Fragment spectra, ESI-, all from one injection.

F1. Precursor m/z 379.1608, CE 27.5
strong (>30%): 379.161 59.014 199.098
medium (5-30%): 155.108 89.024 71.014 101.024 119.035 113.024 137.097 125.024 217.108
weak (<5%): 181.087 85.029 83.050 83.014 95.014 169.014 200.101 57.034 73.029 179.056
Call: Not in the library, but it fragments like a known compound (CC1=C(COC2OC(CO)C(O)C(O)C2O)C(C(CO)C(=O)O)CC1) offset by +18.0106 = +H2O. 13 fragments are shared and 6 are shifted. Ion formula C16H27O10-. The formula is firmer than the structure.
Peak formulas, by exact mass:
- m/z 57.034 C3H5O-
- m/z 59.014 C2H3O2-
- m/z 71.014 C3H3O2-
- m/z 73.029 C3H5O2-
- m/z 83.014 C4H3O2-
- m/z 85.029 C4H5O2-
- m/z 89.024 C3H5O3-
- m/z 95.014 C5H3O2-
- m/z 101.024 C4H5O3-
- m/z 113.024 C5H5O3-
- m/z 119.035 C4H7O4-
- m/z 137.097 C9H13O-
- m/z 179.056 C6H11O6-
- m/z 181.087 C10H13O3-
- m/z 199.098 C10H15O4-
- m/z 379.161 C16H27O10- precursor

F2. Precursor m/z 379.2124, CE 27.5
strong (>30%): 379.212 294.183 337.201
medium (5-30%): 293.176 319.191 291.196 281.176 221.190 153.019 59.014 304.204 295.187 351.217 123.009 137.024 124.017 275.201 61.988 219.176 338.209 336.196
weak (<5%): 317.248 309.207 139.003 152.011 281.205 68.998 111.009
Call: The ion is C21H31O6-. Confidence 1.00.
Peak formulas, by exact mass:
- m/z 59.014 C2H3O2-
- m/z 68.998 C3HO2-
- m/z 111.009 C5H3O3-
- m/z 137.024 C7H5O3-
- m/z 153.019 C7H5O4-
- m/z 219.176 C15H23O-
- m/z 221.190 C15H25O-
- m/z 281.176 C16H25O4- loss of C5H6O2
- m/z 291.196 C18H27O3- loss of C3H4O3
- m/z 293.176 C17H25O4- loss of C4H6O2
- m/z 294.183 C17H26O4-•
- m/z 304.204 C19H28O3-•
- m/z 309.207 C18H29O4- loss of C3H2O2
- m/z 319.191 C19H27O4- loss of C2H4O2
- m/z 337.201 C19H29O5- loss of C2H2O
- m/z 351.217 C20H31O5- loss of CO
- m/z 379.212 C21H31O6- precursor

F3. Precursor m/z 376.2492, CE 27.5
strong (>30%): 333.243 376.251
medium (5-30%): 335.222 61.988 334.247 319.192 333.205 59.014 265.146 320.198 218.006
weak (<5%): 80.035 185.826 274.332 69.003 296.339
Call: Best ion formula, uncertain: C22H34NO4-. Confidence 0.88.
Peak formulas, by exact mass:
- m/z 59.014 C2H3O2-
- m/z 265.146 C15H21O4-
- m/z 319.192 C19H27O4- loss of C3H7N
- m/z 333.243 C21H33O3- loss of HNCO
- m/z 335.222 C20H31O4- loss of C2H3N
- m/z 376.251 C22H34NO4- precursor

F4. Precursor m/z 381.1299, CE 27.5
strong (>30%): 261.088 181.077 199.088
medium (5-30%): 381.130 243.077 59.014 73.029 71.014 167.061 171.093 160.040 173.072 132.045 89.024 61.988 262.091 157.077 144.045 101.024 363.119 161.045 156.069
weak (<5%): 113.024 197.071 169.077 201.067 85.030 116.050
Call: Ion C17H21N2O8-, likely [M-H]- of C17H22N2O8; structure open. Confidence 0.93.
Peak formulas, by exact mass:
- m/z 59.014 C2H3O2-
- m/z 71.014 C3H3O2-
- m/z 73.029 C3H5O2-
- m/z 89.024 C3H5O3-
- m/z 101.024 C4H5O3-
- m/z 113.024 C5H5O3-
- m/z 132.045 C8H6NO-
- m/z 144.045 C9H6NO-
- m/z 157.077 C10H9N2-
- m/z 160.040 C9H6NO2-
- m/z 161.045 C6H9O5-
- m/z 167.061 C11H7N2-
- m/z 169.077 C11H9N2-
- m/z 171.093 C11H11N2-
- m/z 173.072 C10H9N2O-
- m/z 181.077 C12H9N2-
- m/z 197.071 C12H9N2O-
- m/z 199.088 C12H11N2O-
- m/z 201.067 C11H9N2O2-
- m/z 243.077 C13H11N2O3-
- m/z 261.088 C13H13N2O4-
- m/z 363.119 C17H19N2O7- loss of H2O
- m/z 381.130 C17H21N2O8- precursor
Structure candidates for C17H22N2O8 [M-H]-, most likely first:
- NC(Cc1c(C2(O)OC(CO)C(O)C(O)C2O)[nH]c2ccccc12)C(=O)O, p=16%
- something else, p=84%

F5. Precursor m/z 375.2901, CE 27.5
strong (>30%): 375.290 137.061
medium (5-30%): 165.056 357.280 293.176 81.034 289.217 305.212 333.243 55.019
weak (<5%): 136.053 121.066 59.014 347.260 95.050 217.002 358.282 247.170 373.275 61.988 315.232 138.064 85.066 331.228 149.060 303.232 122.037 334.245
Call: Ion C24H39O3-, likely [M-H]- of C24H40O3; structure open. Confidence 0.99.
Peak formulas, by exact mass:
- m/z 55.019 C3H3O-
- m/z 59.014 C2H3O2-
- m/z 81.034 C5H5O-
- m/z 85.066 C5H9O-
- m/z 95.050 C6H7O-
- m/z 121.066 C8H9O-
- m/z 137.061 C8H9O2-
- m/z 165.056 C9H9O3-
- m/z 247.170 C16H23O2-
- m/z 289.217 C19H29O2- loss of C5H10O
- m/z 305.212 C19H29O3- loss of C5H10
- m/z 315.232 C21H31O2- loss of C3H8O
- m/z 333.243 C21H33O3- loss of C3H6
- m/z 347.260 C22H35O3- loss of C2H4
- m/z 357.280 C24H37O2- loss of H2O
- m/z 375.290 C24H39O3- precursor

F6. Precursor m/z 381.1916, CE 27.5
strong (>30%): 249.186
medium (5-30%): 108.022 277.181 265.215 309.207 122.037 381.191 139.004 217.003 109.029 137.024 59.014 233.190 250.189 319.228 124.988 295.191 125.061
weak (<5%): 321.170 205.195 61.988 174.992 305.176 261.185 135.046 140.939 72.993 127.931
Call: Ion C20H29O7-, likely [M-H]- of C20H30O7; structure open. Confidence 0.96.
Peak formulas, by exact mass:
- m/z 59.014 C2H3O2-
- m/z 108.022 C6H4O2-•
- m/z 109.029 C6H5O2-
- m/z 122.037 C7H6O2-•
- m/z 125.061 C7H9O2-
- m/z 137.024 C7H5O3-
- m/z 249.186 C16H25O2-
- m/z 277.181 C17H25O3-
- m/z 295.191 C17H27O4- loss of C3H2O3
- m/z 309.207 C18H29O4- loss of C2O3
- m/z 321.170 C18H25O5- loss of C2H4O2
- m/z 381.191 C20H29O7- precursor

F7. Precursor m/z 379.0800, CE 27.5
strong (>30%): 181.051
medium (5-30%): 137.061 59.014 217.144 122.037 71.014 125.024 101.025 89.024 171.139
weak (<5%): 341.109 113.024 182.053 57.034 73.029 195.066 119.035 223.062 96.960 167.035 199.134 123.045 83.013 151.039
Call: Ion C15H20ClO9-, likely [M+Cl]- of C15H20O9; structure open. Confidence 0.94.
Peak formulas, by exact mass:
- m/z 57.034 C3H5O-
- m/z 59.014 C2H3O2-
- m/z 71.014 C3H3O2-
- m/z 89.024 C3H5O3-
- m/z 101.025 C4H5O3-
- m/z 113.024 C5H5O3-
- m/z 125.024 C6H5O3-
- m/z 137.061 C8H9O2-
- m/z 181.051 C9H9O4-

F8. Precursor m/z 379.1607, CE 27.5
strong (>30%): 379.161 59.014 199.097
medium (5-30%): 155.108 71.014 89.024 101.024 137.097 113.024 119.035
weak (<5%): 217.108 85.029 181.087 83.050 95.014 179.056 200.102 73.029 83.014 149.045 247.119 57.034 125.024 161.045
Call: Level 3: related to the [M-H]- ion of a known compound, CC1=C(COC2OC(CO)C(O)C(O)C2O)C(C(CO)C(=O)O)CC1, with +H2O (+18.0106 Da). (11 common, 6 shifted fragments) Ion formula C16H27O10-. Treat the relationship as a lead only.
Peak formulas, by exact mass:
- m/z 57.034 C3H5O-
- m/z 59.014 C2H3O2-
- m/z 71.014 C3H3O2-
- m/z 73.029 C3H5O2-
- m/z 83.014 C4H3O2-
- m/z 85.029 C4H5O2-
- m/z 89.024 C3H5O3-
- m/z 95.014 C5H3O2-
- m/z 101.024 C4H5O3-
- m/z 113.024 C5H5O3-
- m/z 119.035 C4H7O4-
- m/z 137.097 C9H13O-
- m/z 149.045 C5H9O5-
- m/z 161.045 C6H9O5-
- m/z 179.056 C6H11O6-
- m/z 181.087 C10H13O3-
- m/z 199.097 C10H15O4-
- m/z 379.161 C16H27O10- precursor

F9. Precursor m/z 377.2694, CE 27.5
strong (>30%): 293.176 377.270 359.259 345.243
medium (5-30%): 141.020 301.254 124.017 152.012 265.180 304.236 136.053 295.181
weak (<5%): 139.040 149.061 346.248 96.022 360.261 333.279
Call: Ion C23H37O4-, likely [M-H]- of C23H38O4; structure open. Confidence 0.99.
Peak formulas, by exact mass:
- m/z 139.040 C7H7O3-
- m/z 141.020 C6H5O4-
- m/z 149.061 C9H9O2-
- m/z 265.180 C16H25O3-
- m/z 293.176 C17H25O4- loss of C6H12
- m/z 301.254 C21H33O- loss of C2H4O3
- m/z 345.243 C22H33O3- loss of CH4O
- m/z 359.259 C23H35O3- loss of H2O
- m/z 377.270 C23H37O4- precursor

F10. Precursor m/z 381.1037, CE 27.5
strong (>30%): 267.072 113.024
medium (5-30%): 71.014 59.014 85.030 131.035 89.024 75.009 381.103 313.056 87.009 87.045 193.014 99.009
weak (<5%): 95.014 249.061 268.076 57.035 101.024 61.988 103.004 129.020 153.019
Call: The ion is C14H21O12-. Confidence 1.00.
Peak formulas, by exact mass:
- m/z 59.014 C2H3O2-
- m/z 71.014 C3H3O2-
- m/z 75.009 C2H3O3-
- m/z 85.030 C4H5O2-
- m/z 87.009 C3H3O3-
- m/z 87.045 C4H7O2-
- m/z 89.024 C3H5O3-
- m/z 95.014 C5H3O2-
- m/z 99.009 C4H3O3-
- m/z 113.024 C5H5O3-
- m/z 131.035 C5H7O4-
- m/z 193.014 C9H5O5-
- m/z 249.061 C9H13O8-
- m/z 267.072 C9H15O9-
- m/z 313.056 C13H13O9- loss of CH8O3
- m/z 381.103 C14H21O12- precursor

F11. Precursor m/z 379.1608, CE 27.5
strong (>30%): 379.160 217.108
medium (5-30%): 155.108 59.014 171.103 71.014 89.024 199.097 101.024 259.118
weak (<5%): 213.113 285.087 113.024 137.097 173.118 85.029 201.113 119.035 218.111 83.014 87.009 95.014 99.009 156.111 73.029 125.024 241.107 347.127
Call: The ion is C16H27O10-. Confidence 1.00.
Peak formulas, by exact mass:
- m/z 59.014 C2H3O2-
- m/z 71.014 C3H3O2-
- m/z 85.029 C4H5O2-
- m/z 89.024 C3H5O3-
- m/z 101.024 C4H5O3-
- m/z 113.024 C5H5O3-
- m/z 119.035 C4H7O4-
- m/z 137.097 C9H13O-
- m/z 155.108 C9H15O2-
- m/z 171.103 C9H15O3-
- m/z 173.118 C9H17O3-
- m/z 199.097 C10H15O4-
- m/z 201.113 C10H17O4-
- m/z 213.113 C11H17O4-
- m/z 217.108 C10H17O5-
- m/z 379.160 C16H27O10- precursor

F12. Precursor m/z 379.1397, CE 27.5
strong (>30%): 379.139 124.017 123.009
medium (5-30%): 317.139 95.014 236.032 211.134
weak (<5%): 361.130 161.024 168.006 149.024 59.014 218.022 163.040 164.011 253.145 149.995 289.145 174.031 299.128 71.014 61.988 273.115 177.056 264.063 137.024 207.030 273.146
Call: Ion C19H23O8-, likely [M-H]- of C19H24O8; structure open. Confidence 0.98.
Peak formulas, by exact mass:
- m/z 59.014 C2H3O2-
- m/z 95.014 C5H3O2-
- m/z 124.017 C6H4O3-•
- m/z 149.024 C8H5O3-
- m/z 161.024 C9H5O3-
- m/z 163.040 C9H7O3-
- m/z 211.134 C12H19O3-
- m/z 236.032 C11H8O6-•
- m/z 289.145 C17H21O4- loss of C2H2O4
- m/z 317.139 C18H21O5- loss of CH2O3
- m/z 361.130 C19H21O7- loss of H2O
- m/z 379.139 C19H23O8- precursor

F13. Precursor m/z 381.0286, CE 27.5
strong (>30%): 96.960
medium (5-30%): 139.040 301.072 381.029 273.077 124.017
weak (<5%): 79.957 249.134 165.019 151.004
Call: Ion C16H13O9S-, likely [M-H]- of C16H14O9S; structure open. Confidence 0.86.
Peak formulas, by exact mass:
- m/z 96.960 HO4S-
- m/z 139.040 C7H7O3-
- m/z 273.077 C15H13O5-
- m/z 301.072 C16H13O6- loss of SO3
- m/z 381.029 C16H13O9S- precursor

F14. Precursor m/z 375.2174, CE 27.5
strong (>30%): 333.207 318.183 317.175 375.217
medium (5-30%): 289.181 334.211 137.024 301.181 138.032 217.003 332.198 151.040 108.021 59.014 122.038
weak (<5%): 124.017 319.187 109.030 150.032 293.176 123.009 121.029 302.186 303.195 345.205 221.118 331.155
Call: The ion is C22H31O5-. Confidence 0.99.
Peak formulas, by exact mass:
- m/z 59.014 C2H3O2-
- m/z 137.024 C7H5O3-
- m/z 151.040 C8H7O3-
- m/z 289.181 C18H25O3- loss of C4H6O2
- m/z 301.181 C19H25O3- loss of C3H6O2
- m/z 317.175 C19H25O4- loss of C3H6O
- m/z 318.183 C19H26O4-•
- m/z 333.207 C20H29O4- loss of C2H2O
- m/z 375.217 C22H31O5- precursor

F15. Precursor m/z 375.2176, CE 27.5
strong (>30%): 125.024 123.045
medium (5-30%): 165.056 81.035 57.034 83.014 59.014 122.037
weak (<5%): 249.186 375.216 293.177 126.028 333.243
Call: Ion C22H31O5-, likely [M-H]- of C22H32O5; structure open. Confidence 0.96.
Peak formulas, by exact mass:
- m/z 57.034 C3H5O-
- m/z 59.014 C2H3O2-
- m/z 81.035 C5H5O-
- m/z 83.014 C4H3O2-
- m/z 123.045 C7H7O2-
- m/z 125.024 C6H5O3-
- m/z 165.056 C9H9O3-
- m/z 249.186 C16H25O2-
- m/z 375.216 C22H31O5- precursor
Structure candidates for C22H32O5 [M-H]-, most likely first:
- CCCCC=CCCCCCCCC1(O)CC(=O)c2c(O)cc(O)cc2O1 (in silico), p=14%
- something else, p=86%

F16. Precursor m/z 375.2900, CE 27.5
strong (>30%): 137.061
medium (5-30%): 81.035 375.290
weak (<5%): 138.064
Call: Ion C24H39O3-, likely [M-H]- of C24H40O3; structure open. Confidence 0.99.
Peak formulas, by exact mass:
- m/z 81.035 C5H5O-
- m/z 137.061 C8H9O2-
- m/z 375.290 C24H39O3- precursor

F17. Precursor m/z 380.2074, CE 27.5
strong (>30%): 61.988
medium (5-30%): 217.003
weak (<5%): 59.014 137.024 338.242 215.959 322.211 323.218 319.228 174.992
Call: The ion is C20H30NO6-. Confidence 0.99.
Peak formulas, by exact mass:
- m/z 59.014 C2H3O2-
- m/z 137.024 C7H5O3-

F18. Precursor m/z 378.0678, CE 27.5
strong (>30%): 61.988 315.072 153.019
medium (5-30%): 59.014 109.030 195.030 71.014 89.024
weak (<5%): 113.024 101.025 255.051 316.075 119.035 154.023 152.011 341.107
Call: Precursor ion composition C13H16NO12-; no structure assigned.
Peak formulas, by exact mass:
- m/z 59.014 C2H3O2-
- m/z 71.014 C3H3O2-
- m/z 89.024 C3H5O3-
- m/z 101.025 C4H5O3-
- m/z 109.030 C6H5O2-
- m/z 113.024 C5H5O3-
- m/z 153.019 C7H5O4-
- m/z 195.030 C9H7O5-
- m/z 255.051 C11H11O7-

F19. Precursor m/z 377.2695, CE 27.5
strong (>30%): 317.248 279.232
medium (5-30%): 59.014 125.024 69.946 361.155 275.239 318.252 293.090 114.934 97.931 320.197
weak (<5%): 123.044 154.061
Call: The ion is C23H37O4-. Confidence 0.99.
Peak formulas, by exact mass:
- m/z 59.014 C2H3O2-
- m/z 123.044 C7H7O2-
- m/z 125.024 C6H5O3-
- m/z 275.239 C19H31O-
- m/z 279.232 C18H31O2- loss of C5H6O2
- m/z 317.248 C21H33O2- loss of C2H4O2

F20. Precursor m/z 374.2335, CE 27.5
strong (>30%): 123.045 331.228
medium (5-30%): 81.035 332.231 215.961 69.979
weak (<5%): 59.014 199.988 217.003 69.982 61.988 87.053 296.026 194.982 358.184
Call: The ion is C22H32NO4-. Confidence 0.93.
Peak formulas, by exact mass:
- m/z 59.014 C2H3O2-
- m/z 81.035 C5H5O-
- m/z 123.045 C7H7O2-
- m/z 331.228 C21H31O3- loss of HNCO
Structure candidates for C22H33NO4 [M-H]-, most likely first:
- CC(=O)OC1CCC2C3CCC4CC(=O)C(C(N)=O)CC4(C)C3CCC12C, p=12%
- something else, p=88%

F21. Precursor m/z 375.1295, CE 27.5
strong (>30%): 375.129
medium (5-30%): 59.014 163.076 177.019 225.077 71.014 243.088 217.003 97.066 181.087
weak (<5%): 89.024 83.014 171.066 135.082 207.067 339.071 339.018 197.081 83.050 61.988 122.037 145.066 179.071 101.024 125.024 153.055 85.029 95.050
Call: Ion C16H23O10-, likely [M-H]- of C16H24O10; structure open. Confidence 1.00.
Peak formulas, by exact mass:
- m/z 59.014 C2H3O2-
- m/z 71.014 C3H3O2-
- m/z 83.014 C4H3O2-
- m/z 83.050 C5H7O-
- m/z 85.029 C4H5O2-
- m/z 89.024 C3H5O3-
- m/z 95.050 C6H7O-
- m/z 97.066 C6H9O-
- m/z 101.024 C4H5O3-
- m/z 125.024 C6H5O3-
- m/z 135.082 C9H11O-
- m/z 145.066 C10H9O-
- m/z 153.055 C8H9O3-
- m/z 163.076 C10H11O2-
- m/z 171.066 C8H11O4-
- m/z 177.019 C9H5O4-
- m/z 179.071 C10H11O3-
- m/z 181.087 C10H13O3-
- m/z 197.081 C10H13O4-
- m/z 207.067 C11H11O4-
- m/z 225.077 C11H13O5-
- m/z 243.088 C11H15O6-
- m/z 375.129 C16H23O10- precursor
Structure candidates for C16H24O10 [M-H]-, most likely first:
- loganic acid, CC1C(O)CC2C(C(=O)O)=COC(OC3OC(CO)C(O)C(O)C3O)C21, p=12%
- something else, p=88%

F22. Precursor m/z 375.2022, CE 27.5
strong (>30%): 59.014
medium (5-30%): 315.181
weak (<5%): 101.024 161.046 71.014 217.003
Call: The ion is C18H31O8-. Confidence 1.00.
Peak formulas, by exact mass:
- m/z 59.014 C2H3O2-
- m/z 315.181 C16H27O6- loss of C2H4O2

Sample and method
Organism listed for the study: Ardisia japonica
Acquired on: Q Exactive
Project: Reference metabolome of Ardisia japonica, several tissues, redundant spectra removed
